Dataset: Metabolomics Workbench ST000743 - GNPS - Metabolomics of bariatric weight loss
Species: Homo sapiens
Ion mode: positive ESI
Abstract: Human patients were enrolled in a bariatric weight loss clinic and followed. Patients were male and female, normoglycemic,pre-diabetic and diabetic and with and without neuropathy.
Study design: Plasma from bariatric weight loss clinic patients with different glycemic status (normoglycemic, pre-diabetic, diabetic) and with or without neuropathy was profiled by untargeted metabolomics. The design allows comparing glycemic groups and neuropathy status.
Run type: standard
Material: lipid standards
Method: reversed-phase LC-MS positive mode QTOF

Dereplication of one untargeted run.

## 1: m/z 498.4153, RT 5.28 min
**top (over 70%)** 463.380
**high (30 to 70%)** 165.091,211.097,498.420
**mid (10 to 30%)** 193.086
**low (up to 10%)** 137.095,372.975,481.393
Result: Composition C29H56NO5+; not identified further. Confidence 0.99.

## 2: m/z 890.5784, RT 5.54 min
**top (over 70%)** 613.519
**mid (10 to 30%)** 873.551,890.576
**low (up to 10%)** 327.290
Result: C46H85NO13P+; most likely C46H81O13P as [M+NH4]+. No structure assigned. Likely class: Glycerophospholipids. Confidence 0.99.

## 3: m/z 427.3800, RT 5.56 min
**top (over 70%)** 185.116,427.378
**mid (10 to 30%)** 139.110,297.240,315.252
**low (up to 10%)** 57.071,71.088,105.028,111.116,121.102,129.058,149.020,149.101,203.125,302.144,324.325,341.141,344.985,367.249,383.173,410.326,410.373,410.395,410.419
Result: C26H51O4+; most likely C26H50O4 as [M+H]+. No structure assigned. Likely class: Fatty Acyls. Confidence 0.97.
Chance of each structure for C26H50O4 [M+H]+: 0.30 Dioctyl sebacate, CCCCCCCCOC(=O)CCCCCCCCC(=O)OCCCCCCCC | 0.14 bis (2ethylhexyl) sebacate, CCCCC(CC)COC(=O)CCCCCCCCC(=O)OCC(CC)CCCC | 0.04 bis(6-methylheptyl) decanedioate, CC(C)CCCCCOC(=O)CCCCCCCCC(=O)OCCCCCC(C)C | 0.52 none of these

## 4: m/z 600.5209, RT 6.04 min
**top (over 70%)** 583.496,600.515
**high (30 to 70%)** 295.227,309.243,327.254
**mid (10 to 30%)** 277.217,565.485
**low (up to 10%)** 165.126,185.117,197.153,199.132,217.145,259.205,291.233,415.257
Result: C35H70NO6+; most likely C35H66O6 as [M+NH4]+. No structure assigned. Confidence 0.74.

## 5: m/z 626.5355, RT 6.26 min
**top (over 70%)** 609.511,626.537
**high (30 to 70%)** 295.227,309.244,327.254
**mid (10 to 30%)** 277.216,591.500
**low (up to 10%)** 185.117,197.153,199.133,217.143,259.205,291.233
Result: Formula C37H68O6 ([M+NH4]+), rings plus double bonds: 4. No structure assigned.

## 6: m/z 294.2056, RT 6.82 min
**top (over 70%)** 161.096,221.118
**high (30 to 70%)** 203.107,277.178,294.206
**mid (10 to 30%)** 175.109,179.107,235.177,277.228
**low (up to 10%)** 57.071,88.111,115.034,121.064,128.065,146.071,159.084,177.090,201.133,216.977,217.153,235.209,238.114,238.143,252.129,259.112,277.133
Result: Composition C17H28NO3+; not identified further. Confidence 1.00.

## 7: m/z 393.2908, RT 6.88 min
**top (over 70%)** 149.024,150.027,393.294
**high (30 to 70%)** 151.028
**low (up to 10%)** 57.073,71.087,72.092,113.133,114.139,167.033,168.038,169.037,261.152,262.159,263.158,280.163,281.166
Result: Unassigned.

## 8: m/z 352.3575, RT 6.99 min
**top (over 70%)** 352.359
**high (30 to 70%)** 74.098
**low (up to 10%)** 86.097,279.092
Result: Composition C23H46NO+; not identified further. Confidence 0.91.

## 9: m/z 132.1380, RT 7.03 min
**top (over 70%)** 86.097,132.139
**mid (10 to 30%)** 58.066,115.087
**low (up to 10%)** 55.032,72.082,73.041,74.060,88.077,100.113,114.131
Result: C7H18NO+; most likely C7H17NO as [M+H]+. No structure assigned. Likely class: Organonitrogen compounds. Confidence 0.92.

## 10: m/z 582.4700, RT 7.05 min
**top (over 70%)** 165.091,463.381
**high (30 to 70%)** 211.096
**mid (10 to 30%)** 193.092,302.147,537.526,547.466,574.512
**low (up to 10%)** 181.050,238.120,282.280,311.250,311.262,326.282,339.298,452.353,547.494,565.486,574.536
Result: Unassigned.

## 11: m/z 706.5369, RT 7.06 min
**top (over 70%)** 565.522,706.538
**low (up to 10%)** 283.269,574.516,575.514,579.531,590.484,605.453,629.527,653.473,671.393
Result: Fragments: 579.531 C37H71O4+, 565.522 C36H69O4+. phosphatidylethanolamine; PE 33:0; C38H76NO8P; [M+H]+.

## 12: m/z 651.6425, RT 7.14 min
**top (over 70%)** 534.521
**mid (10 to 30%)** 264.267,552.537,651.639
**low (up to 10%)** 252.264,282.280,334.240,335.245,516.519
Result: [M+NH4]+ of Cer 41:2;O2, C41H79NO3. Confidence 0.91.

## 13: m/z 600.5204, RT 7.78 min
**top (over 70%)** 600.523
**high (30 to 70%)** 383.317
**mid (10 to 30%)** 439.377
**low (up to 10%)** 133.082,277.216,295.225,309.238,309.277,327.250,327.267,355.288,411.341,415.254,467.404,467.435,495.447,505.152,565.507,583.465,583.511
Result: [M+NH4]+ of TG 32:0, C35H66O6 (rule-based lipid annotation). Only the total of carbons and double bonds is known.

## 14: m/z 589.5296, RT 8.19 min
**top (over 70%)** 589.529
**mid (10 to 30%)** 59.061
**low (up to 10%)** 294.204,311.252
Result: Composition C37H69N2O3+; not identified further. This ion alone may not settle the call. Confidence 0.94.

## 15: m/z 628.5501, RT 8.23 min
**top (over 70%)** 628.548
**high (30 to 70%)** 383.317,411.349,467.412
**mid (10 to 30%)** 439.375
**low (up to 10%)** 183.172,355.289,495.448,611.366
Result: Assigned ions: 467.412 C29H55O4+, 439.375 C27H51O4+, 411.349 C25H47O4+, 383.317 C23H43O4+. Level 3: TG 34:0 | C37H70O6 | [M+NH4]+.

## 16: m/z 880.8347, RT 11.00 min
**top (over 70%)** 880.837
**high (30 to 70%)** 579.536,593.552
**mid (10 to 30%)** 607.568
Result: C55H110NO6+; most likely C55H106O6 as [M+NH4]+. No structure assigned. Likely class: Glycerolipids. Confidence 1.00.
